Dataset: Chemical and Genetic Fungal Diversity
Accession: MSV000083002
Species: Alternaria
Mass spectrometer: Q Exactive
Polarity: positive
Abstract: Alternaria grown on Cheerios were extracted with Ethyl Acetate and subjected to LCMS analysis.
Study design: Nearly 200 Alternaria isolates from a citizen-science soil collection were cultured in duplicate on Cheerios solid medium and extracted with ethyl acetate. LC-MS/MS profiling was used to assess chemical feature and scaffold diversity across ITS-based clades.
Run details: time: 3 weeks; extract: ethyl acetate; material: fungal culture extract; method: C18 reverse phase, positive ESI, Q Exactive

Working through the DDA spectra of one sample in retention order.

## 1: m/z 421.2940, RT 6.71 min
1) 55.0544,91 (C4H7+)
2) 81.0332,119 (C5H5O+)
3) 81.0697,158 (C6H9+)
4) 83.0853,251 (C6H11+)
5) 95.0489,154 (C6H7O+)
6) 109.0645,581 (C7H9O+)
7) 137.0594,999 (C8H9O2+)
8) 165.1269,389 (C11H17O+)
9) 275.1998,238 (C18H27O2+)
10) 421.2953,257 (C25H41O5+ precursor)
Call: Ion formula probably C25H41O5+. (p = 0.77)

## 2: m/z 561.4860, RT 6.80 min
1) 67.0542,210 (C5H7+)
2) 69.0698,160 (C5H9+)
3) 81.0697,309 (C6H9+)
4) 83.0853,154 (C6H11+)
5) 95.0853,325 (C7H11+)
6) 97.1009,123 (C7H13+)
7) 109.1009,172 (C8H13+)
8) 121.1008,102
9) 135.1165,98 (C10H15+)
10) 561.4852,999 (C36H65O4+ precursor)
Call: Composition C36H65O4+; not identified further. (p = 1.00)

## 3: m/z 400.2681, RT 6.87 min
1) 69.0698,596 (C5H9+)
2) 74.0235,999 (C2H4NO2+)
3) 81.0697,580 (C6H9+)
4) 83.0853,472 (C6H11+)
5) 95.0852,624 (C7H11+)
6) 107.0852,496 (C8H11+)
7) 121.1008,613
8) 135.1164,549 (C10H15+)
9) 242.1380,447 (C12H20NO4+)
10) 250.2522,699 (C17H32N+)
Call: Composition C21H38NO6+; not identified further. (p = 0.96)

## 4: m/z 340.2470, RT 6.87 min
1) 69.0698,818 (C5H9+)
2) 74.0235,999 (C2H4NO2+)
3) 81.0697,649 (C6H9+)
4) 83.0853,633 (C6H11+)
5) 93.0696,485 (C7H9+)
6) 95.0853,723 (C7H11+)
7) 107.0852,495 (C8H11+)
8) 121.1008,577
9) 135.1164,554 (C10H15+)
10) 250.2522,512 (C17H32N+ loss of C2H2O4)
Call: Composition C19H34NO4+; not identified further. (p = 0.98)

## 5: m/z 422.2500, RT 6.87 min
1) 69.0705,17 (C5H9+)
2) 83.0853,19 (C6H11+)
3) 109.0647,14
4) 134.0962,15 (C9H12N+)
5) 137.0593,19 (C8H9O2+)
6) 140.0338,23 (C6H6NO3+)
7) 361.2345,15 (C20H34NaO4+ loss of CH3NO2)
8) 362.2289,347 (C19H33NNaO4+ loss of C2H4O2)
9) 363.2323,43
10) 422.2491,999 (C21H37NNaO6+ precursor)
Call: Composition C21H37NNaO6+; not identified further. Another ion of the same compound would help confirm this. (p = 0.94)

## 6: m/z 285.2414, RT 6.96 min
1) 67.0542,241 (C5H7+)
2) 69.0698,286 (C5H9+)
3) 81.0697,608 (C6H9+)
4) 83.0853,415 (C6H11+)
5) 95.0853,999 (C7H11+)
6) 97.1010,278 (C7H13+)
7) 109.1009,560 (C8H13+)
8) 123.1165,336 (C9H15+)
9) 137.1322,191 (C10H17+)
10) 221.2255,225 (C16H29+ loss of CH2O2 + H2O)
Call: Composition C17H33O3+; not identified further. (p = 1.00)

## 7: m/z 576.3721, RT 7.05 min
1) 67.0542,426 (C5H7+)
2) 81.0697,676 (C6H9+)
3) 95.0853,737 (C7H11+)
4) 109.1010,484 (C8H13+)
5) 127.0387,586 (C6H7O3+)
6) 187.0598,482 (C8H11O5+)
7) 205.0701,474 (C8H13O6+)
8) 245.2258,736 (C18H29+)
9) 263.2363,999 (C18H31O+)
10) 337.2728,726 (C21H37O3+)
Call: Likely formula C29H50O10 ([M+NH4]+, ion C29H54NO10+). Class: Glycerolipids. (p = 0.99).
Candidates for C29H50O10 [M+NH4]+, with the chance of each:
  CCCCCC=CCC=CCCCCCCCC(=O)OCC(O)COC1OC(COC(C)=O)C(O)C(O)C1O (in silico), p=0.19
  something else, p=0.81

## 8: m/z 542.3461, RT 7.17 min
1) 69.0698,999 (C5H9+)
2) 81.0697,336 (C6H9+)
3) 83.0853,279 (C6H11+)
4) 93.0696,269 (C7H9+)
5) 95.0853,280 (C7H11+)
6) 107.0852,403 (C8H11+)
7) 134.0444,265 (C4H8NO4+)
8) 145.1008,198 (C11H13+)
9) 173.0957,304 (C12H13O+)
10) 191.1060,261 (C12H15O2+)
Call: Ion formula probably C32H48NO6+. Another ion of the same compound would help confirm this. (p = 0.60)

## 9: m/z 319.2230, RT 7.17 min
1) 60.0445,92
2) 81.0697,67 (C6H9+)
3) 95.0853,74 (C7H11+)
4) 121.1009,95
5) 135.1164,75 (C10H15+)
6) 233.2257,142 (C17H29+ loss of CH3NaO3)
7) 261.2206,70 (C18H29O+ loss of H3NaO2)
8) 278.1741,67
9) 279.2309,60 (C18H31O2+ loss of HNaO)
10) 319.2234,999 (C18H32NaO3+ precursor)
Call: Composition C18H32NaO3+; not identified further. Another ion of the same compound would help confirm this. (p = 0.98)

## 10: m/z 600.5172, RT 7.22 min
1) 81.0697,303 (C6H9+)
2) 95.0853,292 (C7H11+)
3) 250.2522,307 (C17H32N+)
4) 268.2627,633 (C17H34NO+)
5) 500.4811,585 (C34H62NO+)
6) 518.4915,999 (C34H64NO2+ loss of CH6O4)
7) 546.4867,727 (C35H64NO3+ loss of 3 H2O)
8) 564.4965,944 (C35H66NO4+ loss of 2 H2O)
9) 582.5070,419 (C35H68NO5+ loss of H2O)
10) 600.5101,250
Call: Likely formula C35H69NO6 ([M+H]+, ion C35H70NO6+). (p = 0.92)

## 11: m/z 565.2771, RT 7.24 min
1) 67.0542,547 (C5H7+)
2) 81.0697,623 (C6H9+)
3) 243.0644,768 (C14H11O4+)
4) 257.1893,937 (C18H25O+)
5) 273.0751,748 (C15H13O5+)
6) 275.1997,495 (C18H27O2+)
7) 285.0747,507 (C16H13O5+)
8) 529.2578,758 (C33H37O6+ loss of 2 H2O)
9) 547.2675,999 (C33H39O7+ loss of H2O)
10) 565.2752,730 (C33H41O8+ precursor)
Call: Ion formula probably C33H41O8+. (p = 0.81)

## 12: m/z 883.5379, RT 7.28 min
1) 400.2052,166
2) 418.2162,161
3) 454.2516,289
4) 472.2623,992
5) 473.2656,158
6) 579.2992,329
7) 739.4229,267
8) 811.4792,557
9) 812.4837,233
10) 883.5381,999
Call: Unassigned.

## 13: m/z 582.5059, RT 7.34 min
1) 81.0697,86 (C6H9+)
2) 95.0852,88 (C7H11+)
3) 250.2520,103 (C17H32N+)
4) 268.2626,230 (C17H34NO+)
5) 278.2469,78 (C18H32NO+)
6) 500.4810,408 (C34H62NO+ loss of CH6O4)
7) 518.4912,102 (C34H64NO2+ loss of CH2O2 + H2O)
8) 546.4866,999 (C35H64NO3+ loss of 2 H2O)
9) 547.4899,178
10) 564.4958,155 (C35H66NO4+ loss of H2O)
Call: Composition C35H68NO5+; not identified further. (p = 0.99)

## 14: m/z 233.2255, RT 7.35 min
1) 67.0541,438 (C5H7+)
2) 81.0696,540 (C6H9+)
3) 93.0696,298 (C7H9+)
4) 95.0852,534 (C7H11+)
5) 107.0852,251 (C8H11+)
6) 109.1009,202 (C8H13+)
7) 121.1008,989
8) 135.1164,882 (C10H15+ loss of C7H14)
9) 149.1320,284 (C11H17+ loss of C6H12)
10) 233.2256,999 (C17H29+ precursor)
Call: Composition C17H29+; not identified further. (p = 1.00)

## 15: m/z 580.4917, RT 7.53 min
1) 95.0852,70 (C7H11+)
2) 250.2520,69 (C17H32N+)
3) 268.2626,166 (C17H34NO+)
4) 284.2575,71 (C17H34NO2+)
5) 516.4758,612 (C34H62NO2+ loss of CH2O2 + H2O)
6) 517.4791,103
7) 534.4865,273 (C34H64NO3+ loss of CH2O2)
8) 562.4805,999 (C35H64NO4+ loss of H2O)
9) 563.4840,189
10) 580.4907,75 (C35H66NO5+ precursor)
Call: Composition C35H66NO5+; not identified further. (p = 1.00)

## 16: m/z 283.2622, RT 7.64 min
1) 57.0700,314 (C4H9+)
2) 67.0542,285 (C5H7+)
3) 69.0698,385 (C5H9+)
4) 81.0697,665 (C6H9+)
5) 83.0853,408 (C6H11+)
6) 95.0853,999 (C7H11+)
7) 97.1009,302 (C7H13+)
8) 107.0852,256 (C8H11+)
9) 109.1009,429 (C8H13+)
10) 135.1164,324 (C10H15+)
Call: Composition C18H35O2+; not identified further. (p = 1.00)

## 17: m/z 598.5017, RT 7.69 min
1) 81.0696,242 (C6H9+)
2) 95.0853,225 (C7H11+)
3) 268.2625,279 (C17H34NO+)
4) 284.2574,373 (C17H34NO2+)
5) 516.4753,959 (C34H62NO2+ loss of CH6O4)
6) 534.4855,810 (C34H64NO3+ loss of CH2O2 + H2O)
7) 561.5052,357
8) 562.4807,999 (C35H64NO4+ loss of 2 H2O)
9) 580.4897,609
10) 598.5035,260 (C35H68NO6+ precursor)
Call: Composition C35H68NO6+; not identified further. (p = 0.94)

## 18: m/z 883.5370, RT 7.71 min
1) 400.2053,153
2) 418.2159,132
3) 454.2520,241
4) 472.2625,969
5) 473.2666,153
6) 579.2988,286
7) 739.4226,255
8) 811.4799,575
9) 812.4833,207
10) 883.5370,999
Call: Unknown.

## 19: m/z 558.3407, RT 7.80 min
1) 67.0542,349 (C5H7+)
2) 81.0697,489 (C6H9+)
3) 93.0697,503 (C7H9+)
4) 95.0853,400 (C7H11+)
5) 107.0853,394 (C8H11+)
6) 121.1008,408
7) 135.1164,385 (C10H15+)
8) 161.0592,532 (C10H9O2+)
9) 208.0963,999 (C11H14NO3+)
10) 261.2205,651 (C18H29O+)
Call: Composition C32H48NO7+; not identified further. (p = 0.98)

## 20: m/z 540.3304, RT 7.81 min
1) 67.0542,581 (C5H7+)
2) 79.0540,565 (C6H7+)
3) 81.0697,785 (C6H9+)
4) 93.0696,999 (C7H9+)
5) 95.0852,654 (C7H11+)
6) 107.0852,672 (C8H11+)
7) 121.1008,723
8) 135.1164,634 (C10H15+)
9) 161.0591,999 (C10H9O2+)
10) 261.2205,936 (C18H29O+)
Call: Composition C32H46NO6+; not identified further. Another ion of the same compound would help confirm this. (p = 0.96)

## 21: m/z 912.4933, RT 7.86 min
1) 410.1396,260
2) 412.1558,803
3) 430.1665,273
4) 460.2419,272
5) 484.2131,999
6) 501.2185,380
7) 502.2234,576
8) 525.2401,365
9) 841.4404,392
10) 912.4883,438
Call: Not annotated.

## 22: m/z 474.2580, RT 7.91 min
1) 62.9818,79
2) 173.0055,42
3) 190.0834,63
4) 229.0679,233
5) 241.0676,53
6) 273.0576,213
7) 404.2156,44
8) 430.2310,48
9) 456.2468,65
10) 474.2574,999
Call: Not annotated.

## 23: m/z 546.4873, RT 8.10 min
1) 67.0541,214 (C5H7+)
2) 69.0697,201 (C5H9+)
3) 81.0696,307 (C6H9+)
4) 83.0852,147 (C6H11+)
5) 95.0851,320 (C7H11+)
6) 121.1007,156
7) 250.2518,188 (C17H32N+)
8) 268.2623,331 (C17H34NO+)
9) 500.4804,518 (C34H62NO+ loss of CH2O2)
10) 546.4858,999 (C35H64NO3+ precursor)
Call: Level 4: C35H64NO3+.

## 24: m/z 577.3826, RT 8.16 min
1) 67.0534,241 (C5H7+)
2) 81.0697,382 (C6H9+)
3) 95.0852,349 (C7H11+)
4) 109.1009,191 (C8H13+)
5) 119.0852,532 (C9H11+)
6) 189.0906,176 (C12H13O2+)
7) 208.0962,999 (C11H14NO3+)
8) 224.0911,260 (C11H14NO4+)
9) 248.0909,203 (C13H14NO4+)
10) 263.2361,149 (C18H31O+)
Call: Likely formula C32H49NO7 ([M+NH4]+, ion C32H53N2O7+). (p = 0.92)

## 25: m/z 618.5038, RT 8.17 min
1) 59.0597,12
2) 339.2125,41 (C17H32NaO5+)
3) 340.2161,18
4) 558.4833,566 (C34H65NNaO3+ loss of C2H4O2)
5) 559.4866,94
6) 618.5043,999 (C36H69NNaO5+ precursor)
Call: Composition C36H69NNaO5+; not identified further. Another ion of the same compound would help confirm this. (p = 0.96)

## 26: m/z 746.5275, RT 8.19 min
1) 67.0542,106
2) 69.0698,106
3) 81.0697,161
4) 83.0853,82
5) 95.0852,150 (C7H11+)
6) 294.2781,319
7) 312.2887,120 (C19H38NO2+)
8) 337.2725,999 (C21H37O3+)
9) 338.2758,132
10) 410.2650,78 (C19H41NO6P+)
Call: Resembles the [M+H]+ spectrum of PE O-34:3 (m/z 700.5276); the precursor differs by +CH2O2. Formula C40H76NO9P, [M+H]+. The formula is firmer than the structure.

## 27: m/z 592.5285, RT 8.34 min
1) 67.0542,42 (C5H7+)
2) 81.0696,49 (C6H9+)
3) 93.0696,66 (C7H9+)
4) 95.0852,51 (C7H11+)
5) 310.2734,41 (C19H36NO2+)
6) 556.5065,359 (C37H66NO2+ loss of 2 H2O)
7) 557.5104,79
8) 574.5175,999 (C37H68NO3+ loss of H2O)
9) 575.5204,231
10) 592.5300,186 (C37H70NO4+ precursor)
Call: Likely formula C37H69NO4 ([M+H]+, ion C37H70NO4+). (p = 0.83)

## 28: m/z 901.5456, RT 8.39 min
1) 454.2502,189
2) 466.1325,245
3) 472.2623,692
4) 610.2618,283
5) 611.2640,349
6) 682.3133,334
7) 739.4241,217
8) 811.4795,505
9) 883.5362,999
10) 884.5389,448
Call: Unassigned.

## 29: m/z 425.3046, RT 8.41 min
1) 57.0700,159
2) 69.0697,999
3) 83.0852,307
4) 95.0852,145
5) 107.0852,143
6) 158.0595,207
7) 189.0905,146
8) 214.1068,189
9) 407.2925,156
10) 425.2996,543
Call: Unassigned.

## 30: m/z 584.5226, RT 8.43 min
1) 81.0687,218 (C6H9+)
2) 95.0841,239
3) 280.2626,154 (C18H34NO+)
4) 308.2574,384 (C19H34NO2+)
5) 310.2730,639 (C19H36NO2+)
6) 326.2677,178 (C19H36NO3+)
7) 530.4918,709 (C35H64NO2+ loss of 3 H2O)
8) 548.5021,716 (C35H66NO3+ loss of 2 H2O)
9) 566.5120,755 (C35H68NO4+ loss of H2O)
10) 584.5233,999 (C35H70NO5+ precursor)
Call: Likely formula C35H69NO5 ([M+H]+, ion C35H70NO5+). (p = 0.82)

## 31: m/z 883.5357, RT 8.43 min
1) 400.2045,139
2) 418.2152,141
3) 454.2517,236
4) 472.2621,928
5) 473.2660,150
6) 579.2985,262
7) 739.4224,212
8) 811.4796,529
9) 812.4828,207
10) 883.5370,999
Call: No confident match or formula.

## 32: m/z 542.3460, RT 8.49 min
1) 67.0541,801 (C5H7+)
2) 81.0696,999 (C6H9+)
3) 93.0696,269 (C7H9+)
4) 95.0852,845 (C7H11+)
5) 109.1008,369 (C8H13+)
6) 161.0591,263 (C10H9O2+)
7) 208.0961,330 (C11H14NO3+)
8) 220.0957,213 (C12H14NO3+)
9) 248.0909,385 (C13H14NO4+)
10) 262.1066,225 (C14H16NO4+)
Call: Ion formula probably C32H48NO6+. (p = 0.77)

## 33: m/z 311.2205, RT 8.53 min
1) 67.0542,446 (C5H7+)
2) 81.0697,999 (C6H9+)
3) 109.0645,398 (C7H9O+)
4) 123.1164,843 (C9H15+)
5) 137.0594,944 (C8H9O2+)
6) 139.0750,298 (C8H11O2+)
7) 141.1270,405 (C9H17O+)
8) 181.0854,485 (C10H13O3+)
9) 293.2101,407 (C18H29O3+ loss of H2O)
10) 311.2202,479 (C18H31O4+ precursor)
Call: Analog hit: 8-hydroxy-8-(3-octyloxiran-2-yl)octanoic acid | CCCCCCCCC1OC1C(O)CCCCCCC(=O)O | [M+H-2H2O]+ | delta +31.9898 | +O2. Ion formula C18H31O4+. The link is tentative.

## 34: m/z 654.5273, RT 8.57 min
1) 284.2575,244 (C17H34NO2+)
2) 530.4916,588 (C35H64NO2+)
3) 531.4946,122
4) 532.5076,105 (C35H66NO2+)
5) 548.5022,453 (C35H66NO3+)
6) 549.5055,90
7) 576.4965,999 (C36H66NO4+ loss of C2H6O3)
8) 577.4996,211
9) 608.5226,90 (C37H70NO5+ loss of CH2O2)
10) 636.5166,250 (C38H70NO6+ loss of H2O)
Call: Likely formula C38H71NO7 ([M+H]+, ion C38H72NO7+). (p = 0.94)

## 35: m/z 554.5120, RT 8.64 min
1) 60.0445,759 (C2H6NO+)
2) 74.0598,109 (C3H8NO+)
3) 81.0696,107 (C6H9+)
4) 95.0852,123 (C7H11+)
5) 280.2626,221 (C18H34NO+)
6) 282.2782,889 (C18H36NO+)
7) 298.2732,185 (C18H36NO2+)
8) 300.2886,405 (C18H38NO2+)
9) 536.5016,141 (C34H66NO3+ loss of H2O)
10) 554.5109,999 (C34H68NO4+ precursor)
Call: Composition C34H68NO4+; not identified further. (p = 1.00)

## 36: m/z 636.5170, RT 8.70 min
1) 268.2625,94 (C17H34NO+)
2) 277.2153,90 (C18H29O2+)
3) 284.2574,208 (C17H34NO2+)
4) 530.4915,597 (C35H64NO2+)
5) 531.4949,124
6) 532.5067,118 (C35H66NO2+)
7) 548.5021,419 (C35H66NO3+ loss of C3H4O3)
8) 576.4965,999 (C36H66NO4+ loss of C2H4O2)
9) 577.4996,219
10) 636.5168,168 (C38H70NO6+ precursor)
Call: Composition C38H70NO6+; not identified further. (p = 0.91)

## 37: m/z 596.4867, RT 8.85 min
1) 81.0697,265 (C6H9+)
2) 102.0911,331 (C5H12NO+)
3) 123.1164,420 (C9H15+)
4) 266.2470,283 (C17H32NO+)
5) 324.2521,202 (C19H34NO3+)
6) 339.3244,471 (C22H43O2+)
7) 340.2471,168 (C19H34NO4+)
8) 396.3821,999 (C25H50NO2+)
9) 550.4814,352 (C34H64NO4+ loss of CH2O2)
10) 596.4847,620 (C35H66NO6+ precursor)
Call: Composition C35H66NO6+; not identified further. Class: Fatty Acyls. (p = 0.93)

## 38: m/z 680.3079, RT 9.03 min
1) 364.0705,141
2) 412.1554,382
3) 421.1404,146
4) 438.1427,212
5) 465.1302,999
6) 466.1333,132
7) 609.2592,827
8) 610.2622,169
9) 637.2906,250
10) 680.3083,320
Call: No annotation.
